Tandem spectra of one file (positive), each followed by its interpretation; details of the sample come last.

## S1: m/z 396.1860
major, above 25% of base peak: 167.107 [C10H15O2+], 185.118 [C10H17O3+], 203.128 [C10H19O4+], 149.096 [C10H13O+], 190.084
minor, below 25%: 114.067, 350.069, 97.065 [C6H9O+], 107.086 [C8H11+], 121.101 [C9H13+], 274.037, 167.028, 131.086 [C10H11+], 168.102 [C9H14NO2+]
Call: Ion C16H30NO10+, likely [M+NH4]+ of C16H26O10; structure open. Energy setting: 20.

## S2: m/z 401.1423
major, above 25% of base peak: 225.110 [C10H18NaO4+]
minor, below 25%: 243.108 [C8H19O8+]
Call: Ion C16H26NaO10+, likely [M+Na]+ of C16H26O10; structure open. This ion alone may not settle the call. Energy setting: 40.

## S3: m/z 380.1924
major, above 25% of base peak: 168.102 [C9H14NO2+], 93.070 [C7H9+], 151.112 [C10H15O+]
minor, below 25%: 205.084, 176.115, 169.122 [C10H17O2+], 169.086 [C9H13O3+], 141.018 [C6H5O4+], 281.114, 135.117 [C10H15+], 257.999, 75.044 [C3H7O2+], 133.101 [C10H13+], 187.097 [C9H15O4+]
Call: Ion formula C16H30NO9+; adduct and structure open. This ion alone may not settle the call. Energy setting: 20.

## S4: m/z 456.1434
major, above 25% of base peak: 349.086 [C16H17N2O5S+], 439.117 [C19H23N2O8S+ (loss of NH3)], 160.043 [C6H10NO2S+]
minor, below 25%: 262.144 [C15H20NO3+], 321.091 [C15H17N2O4S+], 415.094, 280.082 [C13H14NO6+], 393.111, 252.087 [C12H14NO5+], 178.227, 263.091 [C14H15O5+], 307.093 [C14H15N2O6+], 411.123 [C18H23N2O7S+ (loss of CH3NO)], 280.065 [C13H14NO4S+]
Call: Ion formula C19H26N3O8S+; adduct and structure open. Energy setting: 20.

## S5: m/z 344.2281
major, above 25% of base peak: 89.060 [C4H9O2+]
minor, below 25%: 133.086 [C6H13O3+], 95.085 [C7H11+], 85.028 [C4H5O2+], 88.039, 184.112 [C13H14N+]
Call: C14H30O8, seen as [M+NH4]+; assigned to heptaethylene glycol, OCCOCCOCCOCCOCCOCCOCCO. Energy setting: 50.
Possible structures for C14H30O8 [M+NH4]+ (probability): 0.93 heptaethylene glycol, OCCOCCOCCOCCOCCOCCOCCO | 0.07 not listed

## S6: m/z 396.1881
major, above 25% of base peak: 167.107 [C10H15O2+], 185.118 [C10H17O3+], 203.128 [C10H19O4+], 149.096 [C10H13O+]
minor, below 25%: 221.079, 121.102 [C9H13+], 97.065 [C6H9O+], 355.073, 377.148, 178.225, 107.086 [C8H11+], 373.084, 131.086 [C10H11+], 114.066
Call: Ion C16H30NO10+, likely [M+NH4]+ of C16H26O10; structure open. Energy setting: 20.

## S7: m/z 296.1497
major, above 25% of base peak: 296.149 [C15H22NO5+ precursor]
minor, below 25%: 237.076 [C12H13O5+ (loss of C3H9N)], 273.065, 255.054, 272.881, 270.093, 85.029 [C4H5O2+]
Call: Ion formula C15H22NO5+; adduct and structure open. May be an in-source fragment. Energy setting: 10.

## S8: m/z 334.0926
major, above 25% of base peak: 130.065 [C9H8N+]
minor, below 25%: 245.092, 176.071 [C10H10NO2+], 158.089, 157.086, 306.098 [C15H16NO6+ (loss of CO)], 141.018 [C6H5O4+], 288.087 [C15H14NO5+ (loss of CH2O2)], 242.082 [C14H12NO3+ (loss of C2H4O4)], 241.074, 200.071 [C12H10NO2+], 269.872, 170.060 [C11H8NO+]
Call: Ion formula C16H16NO7+; adduct and structure open. Energy setting: 20.
Possible structures for C16H17NO8 [M+H-H2O]+ (probability): 0.07 Indolylacetylglucuronide, O=C(Cc1c[nH]c2ccccc12)OC1OC(C(=O)O)C(O)C(O)C1O | 0.04 O=C(O)Cc1cn(C2OC(C(=O)O)C(O)C(O)C2O)c2ccccc12 (in silico) | 0.89 not listed

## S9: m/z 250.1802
major, above 25% of base peak: 58.065 [C3H8N+]
minor, below 25%: 178.226, 189.971, 198.923, 243.088
Call: Ion C15H24NO2+, likely [M+H]+ of C15H23NO2; structure open. Energy setting: 30.
Possible structures for C15H23NO2 [M+H]+ (probability): 0.43 N,O-Desmethyltramadol, CN(C)CC1CCCCC1(O)c1cccc(O)c1 | 0.03 COc1cccc(C2(O)CCCC2CN(C)C)c1 | 0.54 not listed

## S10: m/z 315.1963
major, above 25% of base peak: 315.196 [C20H27O3+ precursor], 187.112 [C13H15O+]
minor, below 25%: 269.191 [C19H25O+ (loss of CH2O2)], 273.986, 199.112 [C14H15O+], 147.081 [C10H11O+], 204.964, 227.144 [C16H19O+ (loss of C4H8O2)], 176.969, 213.128 [C15H17O+], 107.086 [C8H11+], 251.899, 223.904, 157.975
Call: Ion C20H27O3+, likely [M+H]+ of C20H26O3; structure open. Class: Prenol lipids. Energy setting: 25.
Possible structures for C20H26O3 [M+H]+ (probability): 0.33 CC(C)c1ccc2c(c1)C(=O)CC1C(C)(C(=O)O)CCCC21C | 0.04 CC(C)c1ccc2c(c1)C(=O)CC1C(C)(OC=O)CCCC21C | 0.63 not listed

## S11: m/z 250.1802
major, above 25% of base peak: 58.065 [C3H8N+]
minor, below 25%: 56.965
Call: Ion C15H24NO2+, likely [M+H]+ of C15H23NO2; structure open. Energy setting: 40.
Possible structures for C15H23NO2 [M+H]+ (probability): 0.44 N,O-Desmethyltramadol, CN(C)CC1CCCCC1(O)c1cccc(O)c1 | 0.03 COc1cccc(C2(O)CCCC2CN(C)C)c1 | 0.53 not listed

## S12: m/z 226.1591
major, above 25% of base peak: 226.159 [C16H20N+ precursor]
minor, below 25%: 134.097 [C9H12N+ (loss of C7H8)], 170.097 [C12H12N+ (loss of C4H8)], 198.092, 198.024, 156.993, 149.120 [C10H15N+•], 57.070 [C4H9+], 84.960, 114.066, 117.980, 55.054 [C4H7+], 95.085 [C7H11+], 144.138
Call: Ion formula C16H20N+; adduct and structure open. Class: Benzene and substituted derivatives. Energy setting: 30.

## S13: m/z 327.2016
major, above 25% of base peak: 89.060 [C4H9O2+]
minor, below 25%: 85.029 [C4H5O2+], 87.044 [C4H7O2+], 84.081, 98.984, 252.910
Call: C14H30O8, seen as [M+H]+; assigned to heptaethylene glycol, OCCOCCOCCOCCOCCOCCOCCO. Class: Organooxygen compounds. Energy setting: 50.
Possible structures for C14H30O8 [M+H]+ (probability): 0.97 heptaethylene glycol, OCCOCCOCCOCCOCCOCCOCCO | 0.03 not listed

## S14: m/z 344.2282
major, above 25% of base peak: 89.060 [C4H9O2+]
minor, below 25%: 133.086 [C6H13O3+], 85.029 [C4H5O2+], 95.085 [C7H11+], 151.075 [C9H11O2+], 123.080 [C8H11O+], 168.102 [C9H14NO2+], 87.044 [C4H7O2+]
Call: C14H30O8, seen as [M+NH4]+; assigned to heptaethylene glycol, OCCOCCOCCOCCOCCOCCOCCO. Energy setting: 40.
Possible structures for C14H30O8 [M+NH4]+ (probability): 0.93 heptaethylene glycol, OCCOCCOCCOCCOCCOCCOCCO | 0.07 not listed

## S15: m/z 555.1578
major, above 25% of base peak: 354.181, 209.128 [C11H17N2O2+]
minor, below 25%: 330.148
Call: Level 4: C24H23FN8O5S | [M+H]+. Energy setting: 20.

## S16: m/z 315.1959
major, above 25% of base peak: 187.112 [C13H15O+], 315.196 [C20H27O3+ precursor]
minor, below 25%: 273.065, 269.190 [C19H25O+ (loss of CH2O2)], 255.054, 227.143 [C16H19O+ (loss of C4H8O2)], 199.112 [C14H15O+], 213.043, 209.026, 232.928, 229.038, 187.076 [C12H11O2+], 227.037, 177.091 [C11H13O2+]
Call: Ion C20H27O3+, likely [M+H]+ of C20H26O3; structure open. Class: Prenol lipids. Energy setting: 25.
Possible structures for C20H26O3 [M+H]+ (probability): 0.33 CC(C)c1ccc2c(c1)C(=O)CC1C(C)(C(=O)O)CCCC21C | 0.04 CC(C)c1ccc2c(c1)C(=O)CC1C(C)(OC=O)CCCC21C | 0.63 not listed

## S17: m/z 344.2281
major, above 25% of base peak: 89.060 [C4H9O2+]
minor, below 25%: 85.028 [C4H5O2+], 133.086 [C6H13O3+], 56.965, 95.085 [C7H11+], 87.044 [C4H7O2+], 84.960, 70.065, 88.039, 79.054 [C6H7+], 93.070 [C7H9+], 102.970
Call: C14H30O8, seen as [M+NH4]+; assigned to heptaethylene glycol, OCCOCCOCCOCCOCCOCCOCCO. Class: Organooxygen compounds. Energy setting: 50.
Possible structures for C14H30O8 [M+NH4]+ (probability): 0.92 heptaethylene glycol, OCCOCCOCCOCCOCCOCCOCCO | 0.08 not listed

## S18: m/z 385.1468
major, above 25% of base peak: 209.115 [C10H18NaO3+]
minor, below 25%: 167.070 [C9H11O3+], 209.079 [C9H14NaO4+], 178.225, 191.105 [C10H16NaO2+], 209.045 [C10H9O5+], 141.018 [C6H5O4+]
Call: Ion C16H26NaO9+, likely [M+Na]+ of C16H26O9; structure open. Energy setting: 40.

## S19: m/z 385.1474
major, above 25% of base peak: 385.146 [C16H26NaO9+ precursor], 209.115 [C10H18NaO3+]
minor, below 25%: 209.079 [C9H14NaO4+], 191.143 [C13H19O+], 191.106 [C12H15O2+], 109.065 [C7H9O+], 209.153 [C13H21O2+], 367.136 [C16H24NaO8+ (loss of H2O)]
Call: Ion C16H26NaO9+, likely [M+Na]+ of C16H26O9; structure open. Energy setting: 20.

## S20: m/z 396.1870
major, above 25% of base peak: 167.107 [C10H15O2+], 149.096 [C10H13O+], 185.117 [C10H17O3+]
minor, below 25%: 107.086 [C8H11+], 121.101 [C9H13+], 220.096, 97.065 [C6H9O+], 160.043, 203.128 [C10H19O4+], 221.079, 141.018 [C6H5O4+], 220.134 [C13H18NO2+], 130.065, 114.066
Call: Ion C16H30NO10+, likely [M+NH4]+ of C16H26O10; structure open. Energy setting: 25.

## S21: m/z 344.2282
major, above 25% of base peak: 89.060 [C4H9O2+]
minor, below 25%: 100.076, 133.086 [C6H13O3+], 144.066, 88.039
Call: C14H30O8, seen as [M+NH4]+; assigned to heptaethylene glycol, OCCOCCOCCOCCOCCOCCOCCO. Energy setting: 50.
Possible structures for C14H30O8 [M+NH4]+ (probability): 0.94 heptaethylene glycol, OCCOCCOCCOCCOCCOCCOCCO | 0.06 not listed

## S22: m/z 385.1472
major, above 25% of base peak: 209.115 [C10H18NaO3+]
minor, below 25%: 209.079 [C9H14NaO4+], 209.045 [C10H9O5+], 385.147 [C16H26NaO9+ precursor], 199.022 [C6H8NaO6+], 191.105 [C10H16NaO2+], 191.118, 85.028 [C4H5O2+], 178.228, 191.143 [C13H19O+]
Call: Ion C16H26NaO9+, likely [M+Na]+ of C16H26O9; structure open. Energy setting: 30.

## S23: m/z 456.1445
major, above 25% of base peak: 439.117 [C19H23N2O8S+ (loss of NH3)], 456.145 [C19H26N3O8S+ precursor], 415.093
minor, below 25%: 433.105, 349.086 [C16H17N2O5S+], 280.082 [C13H14NO6+], 438.176, 297.109 [C13H17N2O6+], 263.092 [C14H15O5+], 435.118, 262.143 [C15H20NO3+], 223.135, 303.731, 294.305
Call: Ion formula C19H26N3O8S+; adduct and structure open. Energy setting: 10.

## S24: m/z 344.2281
major, above 25% of base peak: 89.060 [C4H9O2+]
minor, below 25%: 133.086 [C6H13O3+], 85.028 [C4H5O2+]
Call: C14H30O8, seen as [M+NH4]+; assigned to heptaethylene glycol, OCCOCCOCCOCCOCCOCCOCCO. Energy setting: 40.
Possible structures for C14H30O8 [M+NH4]+ (probability): 0.94 heptaethylene glycol, OCCOCCOCCOCCOCCOCCOCCO | 0.06 not listed

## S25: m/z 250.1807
major, above 25% of base peak: 58.065 [C3H8N+]
minor, below 25%: 56.965
Call: Ion formula C15H24NO2+; adduct and structure open. Energy setting: 50.
Possible structures for C15H23NO2 [M+H]+ (probability): 0.40 N,O-Desmethyltramadol, CN(C)CC1CCCCC1(O)c1cccc(O)c1 | 0.03 COc1cccc(C2(O)CCCC2CN(C)C)c1 | 0.57 not listed

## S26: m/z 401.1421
major, above 25% of base peak: 225.110 [C10H18NaO4+]
minor, below 25%: 243.054, 243.108 [C8H19O8+], 243.091, 207.149
Call: Ion C16H26NaO10+, likely [M+Na]+ of C16H26O10; structure open. This ion alone may not settle the call. Energy setting: 40.

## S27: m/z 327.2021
major, above 25% of base peak: 89.060 [C4H9O2+]
minor, below 25%: 133.086 [C6H13O3+], 280.089, 85.029 [C4H5O2+], 257.120, 98.985, 87.045 [C4H7O2+], 292.091, 277.066, 185.049
Call: C14H30O8, seen as [M+H]+; assigned to heptaethylene glycol, OCCOCCOCCOCCOCCOCCOCCO. Energy setting: 40.
Possible structures for C14H30O8 [M+H]+ (probability): 0.94 heptaethylene glycol, OCCOCCOCCOCCOCCOCCOCCO | 0.06 not listed

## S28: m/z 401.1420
major, above 25% of base peak: 225.110 [C10H18NaO4+]
minor, below 25%: 243.108 [C8H19O8+]
Call: Ion formula C16H26NaO10+; adduct and structure open. Energy setting: 40.

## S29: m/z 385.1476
major, above 25% of base peak: 209.115 [C10H18NaO3+]
minor, below 25%: 209.079 [C9H14NaO4+], 385.148 [C16H26NaO9+ precursor], 204.091, 181.011 [C6H6NaO5+], 209.045 [C10H9O5+], 191.106, 84.081, 131.086 [C10H11+], 145.101 [C11H13+], 93.070 [C7H9+], 81.070 [C6H9+], 215.906, 147.081 [C10H11O+]
Call: Ion C16H26NaO9+, likely [M+Na]+ of C16H26O9; structure open. Energy setting: 40.

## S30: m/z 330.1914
major, above 25% of base peak: 85.029 [C4H5O2+], 95.086 [C7H11+], 84.960
minor, below 25%: 56.965, 123.080 [C8H11O+], 105.070 [C8H9+], 81.070 [C6H9+], 79.054 [C6H7+], 67.054 [C5H7+], 98.975, 91.054 [C7H7+], 102.970, 107.086 [C8H11+], 130.065 [C9H8N+]
Call: [M+H]+ of CAR 9:2;O2, C16H27NO6 (rule-based lipid annotation). Only the carbons, unsaturation and extra oxygens of the chain are known. Energy setting: 60.

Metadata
Study organism: Homo sapiens
Study: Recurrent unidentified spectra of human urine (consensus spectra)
